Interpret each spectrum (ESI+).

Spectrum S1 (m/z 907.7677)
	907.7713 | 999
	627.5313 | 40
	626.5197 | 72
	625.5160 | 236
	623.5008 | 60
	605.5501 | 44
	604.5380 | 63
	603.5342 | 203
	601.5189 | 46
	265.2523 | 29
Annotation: Likely formula C57H104O6 ([M+Na]+, ion C57H104NaO6+). Likely class: Glycerolipids. Confidence 0.98. tR 1689 s.
Assigned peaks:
  907.7713: precursor
  623.5008: C39H68NaO4+
  605.5501: C39H73O4+
  603.5342: C39H71O4+
  601.5189: C39H69O4+
  265.2523: C18H33O+

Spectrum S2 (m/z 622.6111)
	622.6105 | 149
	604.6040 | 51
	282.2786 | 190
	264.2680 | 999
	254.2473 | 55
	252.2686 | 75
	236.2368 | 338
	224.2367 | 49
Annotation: Cer 40:1;O2, C40H79NO3, [M+H]+; ceramide by its class-specific fragments. Sum composition; the individual chains are not resolved. tR 1466 s.
Assigned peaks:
  622.6105: precursor
  604.6040: C40H78NO2+ loss of H2O
  282.2786: C18H36NO+
  264.2680: C18H34N+
  254.2473: C16H32NO+
  252.2686: C17H34N+
  236.2368: C16H30N+
  224.2367: C15H30N+

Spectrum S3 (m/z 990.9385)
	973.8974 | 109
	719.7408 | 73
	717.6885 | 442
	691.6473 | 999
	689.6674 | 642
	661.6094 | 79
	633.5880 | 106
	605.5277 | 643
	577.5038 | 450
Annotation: The ion is C63H124NO6+. Likely class: Glycerolipids. Confidence 0.95. tR 1829 s.
Assigned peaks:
  661.6094: C43H81O4+
  577.5038: C36H67NO4+•

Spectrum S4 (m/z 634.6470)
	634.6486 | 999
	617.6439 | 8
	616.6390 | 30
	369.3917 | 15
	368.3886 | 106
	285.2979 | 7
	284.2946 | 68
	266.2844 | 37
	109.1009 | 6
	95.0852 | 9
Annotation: The ion is C42H84NO2+. Likely class: Sphingolipids. Confidence 1.00. tR 1534 s.
Assigned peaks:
  634.6486: precursor
  616.6390: C42H82NO+ loss of H2O
  368.3886: C24H50NO+
  284.2946: C18H38NO+
  266.2844: C18H36N+
  109.1009: C8H13+
  95.0852: C7H11+

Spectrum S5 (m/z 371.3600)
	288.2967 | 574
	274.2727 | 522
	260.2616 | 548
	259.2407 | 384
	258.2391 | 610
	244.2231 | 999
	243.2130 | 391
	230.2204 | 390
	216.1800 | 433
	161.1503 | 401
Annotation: Unassigned. tR 1739 s.

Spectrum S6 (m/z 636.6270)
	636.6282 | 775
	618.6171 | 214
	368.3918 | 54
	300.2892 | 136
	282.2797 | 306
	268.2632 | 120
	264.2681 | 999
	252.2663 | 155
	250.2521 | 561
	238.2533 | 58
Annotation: ceramide; Cer 41:1;O2; C41H81NO3; [M+H]+. Only the total of carbons and double bonds is known. tR 1490 s.
Assigned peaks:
  636.6282: precursor
  618.6171: C41H80NO2+ loss of H2O
  300.2892: C18H38NO2+
  282.2797: C18H36NO+
  268.2632: C17H34NO+
  264.2681: C18H34N+
  250.2521: C17H32N+
  238.2533: C16H32N+

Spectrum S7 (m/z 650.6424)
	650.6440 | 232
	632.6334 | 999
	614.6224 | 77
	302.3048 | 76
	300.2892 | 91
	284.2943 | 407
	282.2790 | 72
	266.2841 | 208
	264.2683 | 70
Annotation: The ion is C42H84NO3+. Likely class: Sphingolipids. Confidence 1.00. tR 1482 s.
Assigned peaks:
  650.6440: precursor
  632.6334: C42H82NO2+ loss of H2O
  614.6224: C42H80NO+ loss of 2 H2O
  302.3048: C18H40NO2+
  300.2892: C18H38NO2+
  284.2943: C18H38NO+
  282.2790: C18H36NO+
  266.2841: C18H36N+
  264.2683: C18H34N+

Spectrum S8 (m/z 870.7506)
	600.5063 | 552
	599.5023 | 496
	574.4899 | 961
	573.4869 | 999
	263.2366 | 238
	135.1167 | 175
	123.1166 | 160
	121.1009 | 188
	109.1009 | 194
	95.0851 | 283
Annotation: Lipid: TG 52:5 (C55H96O6, [M+NH4]+). tR 1601 s.
Assigned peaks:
  599.5023: C39H67O4+
  573.4869: C37H65O4+
  263.2366: C18H31O+
  135.1167: C10H15+
  123.1166: C9H15+
  121.1009: C9H13+
  109.1009: C8H13+
  95.0851: C7H11+

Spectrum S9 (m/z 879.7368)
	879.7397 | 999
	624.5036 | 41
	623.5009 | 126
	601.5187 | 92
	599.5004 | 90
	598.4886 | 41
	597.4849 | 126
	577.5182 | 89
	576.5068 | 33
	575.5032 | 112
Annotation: Likely formula C55H100O6 ([M+Na]+, ion C55H100NaO6+). Likely class: Glycerolipids. Confidence 0.99. tR 1659 s.
Assigned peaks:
  879.7397: precursor
  623.5009: C39H68NaO4+
  601.5187: C39H69O4+
  577.5182: C37H69O4+
  575.5032: C37H67O4+

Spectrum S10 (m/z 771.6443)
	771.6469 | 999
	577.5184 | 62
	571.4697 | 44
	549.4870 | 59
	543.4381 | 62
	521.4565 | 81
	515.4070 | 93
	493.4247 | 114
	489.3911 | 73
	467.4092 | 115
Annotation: Likely formula C47H88O6 ([M+Na]+, ion C47H88NaO6+). Likely class: Glycerolipids. Confidence 0.97. tR 1594 s.
Assigned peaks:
  771.6469: precursor
  577.5184: C37H69O4+
  571.4697: C35H64NaO4+
  549.4870: C35H65O4+
  543.4381: C33H60NaO4+
  521.4565: C33H61O4+
  515.4070: C31H56NaO4+
  493.4247: C31H57O4+
  467.4092: C29H55O4+

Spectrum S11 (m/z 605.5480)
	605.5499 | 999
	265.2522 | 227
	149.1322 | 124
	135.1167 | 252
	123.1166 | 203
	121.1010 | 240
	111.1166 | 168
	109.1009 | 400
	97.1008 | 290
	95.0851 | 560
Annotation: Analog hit: DG 34:1 | [M+H-H2O]+ | delta +28.0313 | +C2H4. That gives C39H73O4+. The scaffold is a hypothesis. tR 1710 s.
Assigned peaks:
  605.5499: precursor
  265.2522: C18H33O+
  149.1322: C11H17+
  135.1167: C10H15+
  123.1166: C9H15+
  121.1010: C9H13+
  111.1166: C8H15+
  109.1009: C8H13+
  97.1008: C7H13+
  95.0851: C7H11+

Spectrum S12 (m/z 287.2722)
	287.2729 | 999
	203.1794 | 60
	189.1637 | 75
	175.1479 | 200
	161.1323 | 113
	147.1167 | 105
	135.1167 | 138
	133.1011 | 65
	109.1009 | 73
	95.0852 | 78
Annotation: The ion is C21H35+. Confidence 0.99. tR 1706 s.
Assigned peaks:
  287.2729: precursor
  203.1794: C15H23+ loss of C6H12
  189.1637: C14H21+ loss of C7H14
  175.1479: C13H19+
  161.1323: C12H17+
  147.1167: C11H15+
  135.1167: C10H15+
  133.1011: C10H13+
  109.1009: C8H13+
  95.0852: C7H11+

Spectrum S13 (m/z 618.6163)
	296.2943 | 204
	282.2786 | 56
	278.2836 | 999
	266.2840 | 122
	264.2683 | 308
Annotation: Level 3: Cer 41:1;O2 | C41H81NO3 | [M+H-H2O]+. Only the total of carbons and double bonds is known. tR 1480 s.
Assigned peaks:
  296.2943: C19H38NO+
  282.2786: C18H36NO+
  278.2836: C19H36N+
  266.2840: C18H36N+
  264.2683: C18H34N+

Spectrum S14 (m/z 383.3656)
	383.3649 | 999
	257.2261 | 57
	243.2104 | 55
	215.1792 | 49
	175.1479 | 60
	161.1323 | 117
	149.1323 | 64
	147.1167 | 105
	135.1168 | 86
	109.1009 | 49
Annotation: The ion is C28H47+. Likely class: Steroids and steroid derivatives. Confidence 1.00. tR 1746 s.
Assigned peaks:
  383.3649: precursor
  257.2261: C19H29+
  243.2104: C18H27+
  215.1792: C16H23+
  175.1479: C13H19+
  161.1323: C12H17+
  149.1323: C11H17+
  147.1167: C11H15+
  135.1168: C10H15+
  109.1009: C8H13+

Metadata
Organism: Homo sapiens
MS platform: LTQ Velos ETD
Sample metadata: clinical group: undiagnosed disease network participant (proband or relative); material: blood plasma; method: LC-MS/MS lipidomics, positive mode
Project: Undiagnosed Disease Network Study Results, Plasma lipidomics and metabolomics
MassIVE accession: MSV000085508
